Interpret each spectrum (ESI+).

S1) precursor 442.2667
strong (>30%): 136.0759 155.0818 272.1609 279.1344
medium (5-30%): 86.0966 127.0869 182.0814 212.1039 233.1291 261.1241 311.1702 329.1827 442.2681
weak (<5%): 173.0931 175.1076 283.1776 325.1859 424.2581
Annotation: C20H36N5O6+; most likely C20H35N5O6 as [M+H]+. No structure assigned. Likely class: Polypeptides. (p = 1.00). Eluted at 3.9 min.
Assigned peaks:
- 442.2681: precursor
- 329.1827: C14H25N4O5+
- 279.1344: C14H19N2O4+
- 272.1609: C12H22N3O4+
- 233.1291: C13H17N2O2+
- 212.1039: C9H14N3O3+
- 182.0814: C9H12NO3+
- 155.0818: C7H11N2O2+
- 136.0759: C8H10NO+
- 127.0869: C6H11N2O+
- 86.0966: C5H12N+

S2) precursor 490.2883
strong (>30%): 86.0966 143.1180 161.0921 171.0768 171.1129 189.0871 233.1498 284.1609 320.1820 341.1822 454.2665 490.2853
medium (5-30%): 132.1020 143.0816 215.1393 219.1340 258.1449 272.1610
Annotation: C21H40N5O8+; most likely C21H39N5O8 as [M+H]+. No structure assigned. (p = 0.99). Eluted at 3.9 min.
Assigned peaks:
- 490.2853: precursor
- 454.2665: C21H36N5O6+ (2 H2O lost)
- 341.1822: C15H25N4O5+
- 320.1820: C13H26N3O6+
- 284.1609: C13H22N3O4+
- 272.1610: C12H22N3O4+
- 258.1449: C11H20N3O4+
- 233.1498: C10H21N2O4+
- 219.1340: C9H19N2O4+
- 215.1393: C10H19N2O3+
- 189.0871: C7H13N2O4+
- 171.1129: C8H15N2O2+
- 171.0768: C7H11N2O3+
- 161.0921: C6H13N2O3+
- 143.1180: C7H15N2O+
- 143.0816: C6H11N2O2+
- 132.1020: C6H14NO2+
- 86.0966: C5H12N+

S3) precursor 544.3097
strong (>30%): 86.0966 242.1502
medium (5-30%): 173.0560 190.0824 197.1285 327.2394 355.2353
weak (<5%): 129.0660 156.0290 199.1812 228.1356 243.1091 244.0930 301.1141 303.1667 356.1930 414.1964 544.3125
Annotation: C23H42N7O8+; most likely C23H41N7O8 as [M+H]+. No structure assigned. (p = 1.00). Eluted at 3.9 min.
Assigned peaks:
- 544.3125: precursor
- 355.2353: C17H31N4O4+
- 327.2394: C16H31N4O3+
- 303.1667: C12H23N4O5+
- 242.1502: C11H20N3O3+
- 199.1812: C11H23N2O+
- 197.1285: C10H17N2O2+
- 190.0824: C6H12N3O4+
- 173.0560: C6H9N2O4+
- 86.0966: C5H12N+

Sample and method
Organism or sample type: Escherichia coli
Acquired on: Q Exactive
Method: chelomics with zinc
Treatment: domoic acid
Material: culture extract
Strain: Nissle
Data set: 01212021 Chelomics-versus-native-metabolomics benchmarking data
